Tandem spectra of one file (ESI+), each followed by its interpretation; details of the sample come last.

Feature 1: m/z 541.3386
416.2531	999	C23H34N3O4+ (C7H11NO lost)
342.2166	848	C20H28N3O2+ (C10H17NO3 lost)
384.2270	593	C22H30N3O3+ (C8H15NO2 lost)
402.2375	411	C22H32N3O4+ (C8H13NO lost)
370.2116	232	C21H28N3O3+ (C9H17NO2 lost)
541.3396	223	precursor
467.3011	125
171.1372	124	C10H19O2+
454.2684	114	C26H36N3O4+ (C4H9NO lost)
328.2012	108	C19H26N3O2+
150.0904	45	C9H12NO+
509.3073	34
194.1181	33
180.1004	23
Interpretation: Likely formula C30H44N4O5 ([M+H]+, ion C30H45N4O5+). Observed at 8.2 min.

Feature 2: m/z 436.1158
286.0257	999	C15H9ClNO3+ (C6H14O4 lost)
318.0517	399	C16H13ClNO4+ (C5H10O3 lost)
390.0728	312	C19H17ClNO6+ (C2H6O lost)
332.0671	172	C17H15ClNO4+ (C4H8O3 lost)
362.0781	113	C18H17ClNO5+ (C3H6O2 lost)
436.1148	72	precursor
330.0518	68	C17H13ClNO4+ (C4H10O3 lost)
346.0829	60	C18H17ClNO4+ (C3H6O3 lost)
314.0573	28
317.0442	25
348.0624	20
Interpretation: Likely formula C21H22ClNO7 ([M+H]+, ion C21H23ClNO7+). Class: Benzene and substituted derivatives. Observed at 8.4 min.
Candidates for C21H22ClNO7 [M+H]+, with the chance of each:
- 0.19 CCOC(=O)c1c(COCC(=O)OC)nc(C)c(C(=O)OC)c1-c1ccccc1Cl (in silico)
- 0.03 CCOC(=O)c1c(C)nc(COCC(=O)O)c(C(=O)OCC)c1-c1ccccc1Cl (in silico)
- 0.78 something else

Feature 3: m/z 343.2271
121.0642	999	C8H9O+
343.2271	326	precursor
269.1891	310	C19H25O+ (C3H6O2 lost)
135.1161	212	C10H15+
297.2201	105	C21H29O+ (CH2O2 lost)
163.1475	93	C12H19+ (C10H12O3 lost)
325.2169	82
135.0799	66	C9H11O+
147.0799	64	C10H11O+ (C12H20O2 lost)
161.0951	60	C11H13O+ (C11H18O2 lost)
173.0954	60	C12H13O+ (C10H18O2 lost)
267.1719	45
307.2057	42
284.1925	41
85.0280	35
161.1315	33
133.1008	30
175.1108	29
99.0435	28
95.0849	26
195.1118	25
187.1108	24
Interpretation: Likely formula C22H30O3 ([M+H]+, ion C22H31O3+). Class: Steroids and steroid derivatives. Observed at 8.3 min.
Candidates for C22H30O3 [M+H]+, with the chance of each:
- 0.34 3-oxo-23,24-bisnorchola-1,4-dien-22-oate, CC(C(=O)O)C1CCC2C3CCC4=CC(=O)C=CC4(C)C3CCC12C
- 0.66 something else

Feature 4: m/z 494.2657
434.2424	999	C26H32N3O3+ (C2H4O2 lost)
309.1590	215	C19H21N2O2+ (C9H15NO3 lost)
369.1796	197	C21H25N2O4+ (C7H11NO lost)
494.2630	177	precursor
337.1537	101	C20H21N2O3+ (C8H15NO2 lost)
462.2383	92	C27H32N3O4+ (CH4O lost)
402.2172	90
420.2282	58
295.1429	46	C18H19N2O2+ (C10H17NO3 lost)
277.1313	33
374.2220	31
Interpretation: Likely formula C28H35N3O5 ([M+H]+, ion C28H36N3O5+). Observed at 8.9 min.

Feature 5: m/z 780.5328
89.0591	999	C4H9O2+
133.0853	534	C6H13O3+
85.1006	343	C6H13+
177.1117	149	C8H17O4+
87.0437	114	C4H7O2+
117.0901	108	C6H13O2+
107.0698	79	C4H11O3+
173.1528	77	C10H21O2+
73.0643	68	C4H9O+
129.1268	67	C8H17O+
131.0695	48	C6H11O3+
69.0695	35
151.0952	25
Interpretation: Likely formula C36H74O16 ([M+NH4]+, ion C36H78NO16+). Class: Organooxygen compounds. Observed at 7.7 min.
Candidates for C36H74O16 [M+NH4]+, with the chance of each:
- 0.48 CCCCCCOCCOCCOCCOCCOCCOCCOCCOCCOCCOCCOCCOCCOCCOCCOCCO
- 0.52 something else

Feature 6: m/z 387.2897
369.2778	999	C25H37O2+ (H2O lost)
387.2906	181	precursor
337.2516	107	C24H33O+ (CH6O2 lost)
213.1631	67	C16H21+ (C9H18O3 lost)
199.1474	63	C15H19+ (C10H20O3 lost)
319.2410	55	C24H31+ (CH8O3 lost)
227.1423	50	C16H19O+ (C9H20O2 lost)
275.1996	47	C18H27O2+ (C7H12O lost)
88.0752	45
159.1165	44	C12H15+
227.1781	39
261.1839	37
115.0749	36
241.1947	33
145.1004	29
259.1690	26
147.1163	26
209.1307	24
355.2630	23
326.2757	22
161.1322	21
Interpretation: The ion is C25H39O3+. Class: Steroids and steroid derivatives. Observed at 8.8 min.

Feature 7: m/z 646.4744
89.0592	999	C4H9O2+
133.0853	864	C6H13O3+
177.1112	232	C8H17O4+
85.1006	217	C6H13+
71.0851	207	C5H11+
107.0698	120	C4H11O3+
117.0902	105	C6H13O2+
87.0433	75	C4H7O2+
73.0644	71	C4H9O+
215.1997	58	C13H27O2+
127.1476	49	C9H19+
57.0699	41	C4H9+
131.0696	40	C6H11O3+
171.1749	29
83.0850	27
194.8514	26
409.0769	25
221.1374	25
240.2818	22
111.8715	22
Interpretation: Likely formula C31H64O12 ([M+NH4]+, ion C31H68NO12+). Observed at 9.0 min.
Candidates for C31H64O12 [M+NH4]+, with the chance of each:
- 0.45 CCCCCCCCCOCCOCCOCCOCCOCCOCCOCCOCCOCCOCCOCCO
- 0.55 something else

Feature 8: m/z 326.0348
231.0440	999	C13H10ClNO+•
266.0128	638	C13H10Cl2NO+ (C2H4O2 lost)
228.2316	285
230.0362	230	C13H9ClNO+ (C2H5ClO2 lost)
294.0079	99	C14H10Cl2NO2+ (CH4O lost)
210.2204	47
252.2314	21
Interpretation: Likely formula C15H13Cl2NO3 ([M+H]+, ion C15H14Cl2NO3+). Class: Benzene and substituted derivatives. Observed at 8.6 min.
Candidates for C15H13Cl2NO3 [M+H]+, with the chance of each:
- 0.08 COC(=O)Cc1ccccc1Nc1c(Cl)cc(O)cc1Cl (in silico)
- 0.04 methyl 2-[2-(2,6-dichloroanilino)-5-hydroxyphenyl]acetate, COC(=O)Cc1cc(O)ccc1Nc1c(Cl)cccc1Cl (in silico)
- 0.04 COC(=O)Cc1ccccc1Nc1c(Cl)ccc(O)c1Cl (in silico)
- 0.84 something else

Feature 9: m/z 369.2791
369.2782	999	precursor
337.2521	101	C24H33O+ (CH4O lost)
213.1634	78	C16H21+ (C9H16O2 lost)
227.1788	66	C17H23+ (C8H14O2 lost)
319.2415	60	C24H31+ (CH6O2 lost)
115.0750	59	C6H11O2+
227.1430	58	C16H19O+ (C9H18O lost)
241.1946	57	C18H25+ (C7H12O2 lost)
199.1478	51	C15H19+ (C10H18O2 lost)
159.1165	46	C12H15+
145.1008	33	C11H13+
161.1322	29	C12H17+
147.1165	29	C11H15+
201.1634	29	C15H21+ (C10H16O2 lost)
259.1691	28	C17H23O2+ (C8H14 lost)
338.2552	28
107.0852	26	C8H11+
209.1323	25	C16H17+ (C9H20O2 lost)
133.1009	25	C10H13+
275.2000	24	C18H27O2+ (C7H10 lost)
215.1792	23	C16H23+ (C9H14O2 lost)
295.2416	23	C22H31+ (C3H6O2 lost)
Interpretation: The ion is C25H37O2+. Class: Steroids and steroid derivatives. Observed at 8.8 min.

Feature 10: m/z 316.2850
106.0857	999	C4H12NO2+
88.0752	491	C4H10NO+
255.2312	369	C16H31O2+ (C2H7NO lost)
316.2838	193	precursor
298.2733	53	C18H36NO2+ (H2O lost)
70.0647	27
Interpretation: Likely formula C18H37NO3 ([M+H]+, ion C18H38NO3+). Class: Fatty Acyls. Observed at 9.5 min.
Candidates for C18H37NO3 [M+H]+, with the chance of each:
- 0.50 N,N-bis(2-hydroxyethyl)tetradecanamide, CCCCCCCCCCCCCC(=O)N(CCO)CCO
- 0.50 something else

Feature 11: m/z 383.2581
383.2573	999	precursor
155.0849	130	C12H11+
351.2305	41	C24H31O2+ (CH4O lost)
333.2201	35	C24H29O+ (CH6O2 lost)
325.2147	28	C22H29O2+ (C3H6O lost)
339.2305	23	C23H31O2+ (C2H4O lost)
365.2462	21	C25H33O2+ (H2O lost)
209.1321	19	C16H17+ (C9H18O3 lost)
183.1161	18	C14H15+
197.1317	16	C15H17+ (C10H18O3 lost)
307.2038	15	C22H27O+ (C3H8O2 lost)
173.0956	14	C12H13O+
293.1889	14	C21H25O+ (C4H10O2 lost)
315.2081	13
227.1426	13	C16H19O+ (C9H16O2 lost)
115.0748	12	C6H11O2+
241.1577	10	C17H21O+ (C8H14O2 lost)
195.1164	9	C15H15+ (C10H20O3 lost)
169.1000	9	C13H13+
171.1156	9	C13H15+
275.1781	8
157.1005	8	C12H13+
Interpretation: The ion is C25H35O3+. Class: Steroids and steroid derivatives. Observed at 9.2 min.

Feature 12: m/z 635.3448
289.1539	999	C16H21N2O3+
331.1642	203	C18H23N2O4+
299.1381	102	C17H19N2O3+
180.1013	89	C10H14NO2+
510.2581	66	C28H36N3O6+ (C7H11NO lost)
303.1692	48	C17H23N2O3+
192.0650	39
385.1749	38
349.1749	37
317.1489	34
206.0809	23
478.2319	21
Interpretation: Likely formula C35H46N4O7 ([M+H]+, ion C35H47N4O7+). Observed at 8.2 min.

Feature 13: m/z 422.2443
422.2433	999	precursor
297.1587	983	C18H21N2O2+ (C7H11NO lost)
404.2319	339	C25H30N3O2+ (H2O lost)
362.2213	338	C23H28N3O+ (C2H4O2 lost)
279.1481	307	C18H19N2O+ (C7H13NO2 lost)
166.0857	136	C9H12NO2+
237.1378	95	C16H17N2+ (C9H15NO3 lost)
126.0908	62	C7H12NO+
Interpretation: The ion is C25H32N3O3+. Observed at 8.2 min.

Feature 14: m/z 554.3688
158.1171	999	C8H16NO2+
116.1067	151	C6H14NO+
116.0701	150	C5H10NO2+
200.2367	115	C13H30N+
98.0959	71	C6H12N+
123.0804	37
113.0590	34
72.0803	33
289.1796	27
Interpretation: The ion is C30H52NO8+. Class: Organooxygen compounds. Observed at 8.5 min.

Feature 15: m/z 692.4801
89.0592	999	C4H9O2+
133.0853	653	C6H13O3+
85.1007	334	C6H13+
177.1119	144	C8H17O4+
117.0902	111	C6H13O2+
87.0434	108	C4H7O2+
107.0694	100	C4H11O3+
73.0643	61	C4H9O+
173.1531	58	C10H21O2+
131.0696	55	C6H11O3+
217.1783	55	C12H25O3+
129.1265	51	C8H17O+
69.0692	43	C5H9+
228.2204	39
542.0314	34
67.0019	33
463.4288	31
156.1253	31
226.1114	30
262.1978	30
73.0794	30
332.3216	30
Interpretation: Likely formula C32H66O14 ([M+NH4]+, ion C32H70NO14+). Class: Organooxygen compounds. Observed at 7.6 min.
Candidates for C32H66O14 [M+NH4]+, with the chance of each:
- 0.16 CCCCCCOCCOCCOCCOCCOCCOCCOCCOCCOCCOCCOCCOCCOCCO (in silico)
- 0.84 something else

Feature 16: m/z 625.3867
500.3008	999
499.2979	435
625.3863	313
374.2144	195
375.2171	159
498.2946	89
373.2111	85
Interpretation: Unassigned. Observed at 7.9 min.

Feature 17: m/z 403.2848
385.2727	999	C25H37O3+ (H2O lost)
353.2467	645	C24H33O2+ (CH6O2 lost)
335.2361	584	C24H31O+ (CH8O3 lost)
109.0643	446	C7H9O+
403.2834	438	precursor
97.0643	423	C6H9O+
386.2759	288
354.2501	180
367.2624	174	C25H35O2+ (2 H2O lost)
177.1269	170	C12H17O+
336.2393	142
325.2513	134	C23H33O+ (C2H6O3 lost)
123.0799	111	C8H11O+
229.1582	110	C16H21O+ (C9H18O3 lost)
317.2255	98	C24H29+ (CH10O4 lost)
257.1892	88	C18H25O+ (C7H14O3 lost)
289.2159	86	C19H29O2+ (C6H10O2 lost)
239.1787	73	C18H23+ (C7H16O4 lost)
225.1631	69	C17H21+ (C8H18O4 lost)
121.0643	68	C8H9O+
115.0748	66	C6H11O2+
211.1475	65	C16H19+ (C9H20O4 lost)
Interpretation: The ion is C25H39O4+. Class: Steroids and steroid derivatives. Observed at 9.3 min.

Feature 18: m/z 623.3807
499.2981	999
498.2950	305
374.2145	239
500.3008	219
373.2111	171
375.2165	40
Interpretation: No annotation. Observed at 7.9 min.

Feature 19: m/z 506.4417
506.4397	999	precursor
314.3045	635	C19H40NO2+ (C9H20O4 lost)
372.3459	157	C22H46NO3+ (C6H14O3 lost)
130.1223	101	C7H16NO+
188.1639	64	C10H22NO2+
430.3867	46	C25H52NO4+ (C3H8O2 lost)
488.4302	44	C28H58NO5+ (H2O lost)
296.2933	16
156.1366	14
304.2478	13
256.2625	13
Interpretation: Ion C28H60NO6+; neutral C28H59NO6, RDBE 0; structure open. Observed at 8.9 min.

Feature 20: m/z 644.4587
145.0853	999	C7H13O3+
73.0643	430	C4H9O+
131.0696	293	C6H11O3+
117.0540	112	C5H9O3+
87.0436	46	C4H7O2+
89.0590	39
228.2318	35
59.0488	29
106.1381	24
133.0851	23
496.9261	22
589.4547	21
539.5879	21
185.1535	21
313.1141	20
Interpretation: Likely formula C31H62O12 ([M+NH4]+, ion C31H66NO12+). Observed at 9.1 min.
Candidates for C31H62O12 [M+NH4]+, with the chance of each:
- 0.48 CCCCCCCCOCCOCCOCCOCCOCCOCCOCCOCCOCCOCCC(=O)OCC
- 0.52 something else

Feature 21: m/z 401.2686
383.2571	999	C25H35O3+ (H2O lost)
325.2153	252	C22H29O2+ (C3H8O2 lost)
155.0849	170	C12H11+
351.2306	75	C24H31O2+ (CH6O2 lost)
173.0955	75	C12H13O+
333.2200	75	C24H29O+ (CH8O3 lost)
293.1887	52
227.1427	49	C16H19O+ (C9H18O3 lost)
365.2480	48
247.1686	45	C16H23O2+ (C9H14O2 lost)
275.1787	42
383.3300	41
209.1325	39
197.1321	34
183.1159	32
115.0750	30
339.2306	28
157.1012	25
169.1010	24
315.2104	23
161.0957	21
215.1423	20
Interpretation: The ion is C25H37O4+. Observed at 9.2 min.

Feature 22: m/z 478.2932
337.2731	999	C21H37O3+ (C2H8NO4P lost)
228.2312	299	C14H30NO+
242.1752	260
392.2427	258
460.3059	243
260.1849	220	C13H26NO4+
404.2422	208
144.1021	140	C7H14NO2+
405.2066	138
336.1794	116
88.0757	116	C4H10NO+
240.1609	110
442.2921	104
268.1541	103	C14H22NO4+
322.1648	97
307.0374	93
242.2816	85
177.1638	77	C13H21+
298.2591	68
95.0855	68	C7H11+
306.2803	65
227.0777	65
Interpretation: Lipid: LPE 18:2 (C23H44NO7P, [M+H]+). Observed at 9.0 min.

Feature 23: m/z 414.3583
228.2316	999	C14H30NO+ (C10H18O3 lost)
414.3579	430	precursor
130.1222	281	C7H16NO+
210.2211	229	C14H28N+
183.1740	62	C12H23O+
226.2157	35
Interpretation: The ion is C24H48NO4+. Observed at 8.9 min.

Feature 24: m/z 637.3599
194.1170	999	C11H16NO2+
512.2734	929	C28H38N3O6+ (C7H11NO lost)
317.1847	487	C18H25N2O3+
319.1642	221	C17H23N2O4+
331.1638	97	C18H23N2O4+
291.1702	78	C16H23N2O3+
375.1905	76	C20H27N2O5+
480.2457	76	C27H34N3O5+ (C8H15NO2 lost)
289.1547	75
494.2603	49
498.2751	44
511.2969	41
229.0730	36
Interpretation: Likely formula C35H48N4O7 ([M+H]+, ion C35H49N4O7+). Class: Tetrapyrroles and derivatives. Observed at 8.0 min.

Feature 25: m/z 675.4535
89.0592	999	C4H9O2+
133.0854	599	C6H13O3+
85.1007	378	C6H13+
87.0434	167	C4H7O2+
177.1112	156	C8H17O4+
117.0906	90	C6H13O2+
550.2510	64
399.0385	63
149.9890	62
228.2322	61
370.9696	58
399.0855	56
241.9381	54
82.9379	54
110.0920	53
61.0188	53
63.9488	53
117.0543	52	C5H9O3+
80.9557	51
85.0912	49
83.0283	47
Interpretation: The ion is C32H67O14+. This ion alone may not settle the call. Observed at 7.6 min.

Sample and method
Source given for the study: environmental samples
Mass spectrometer: LTQ Orbitrap Elite
This injection: material: seawater or river water; site: Tijuana River; method: LC-MS/MS positive mode, LTQ Orbitrap Elite; setting: river water (Tijuana River); extract: PPL solid-phase extraction; latitude and longitude as deposited: 32.55 N, 117.08 W
Study: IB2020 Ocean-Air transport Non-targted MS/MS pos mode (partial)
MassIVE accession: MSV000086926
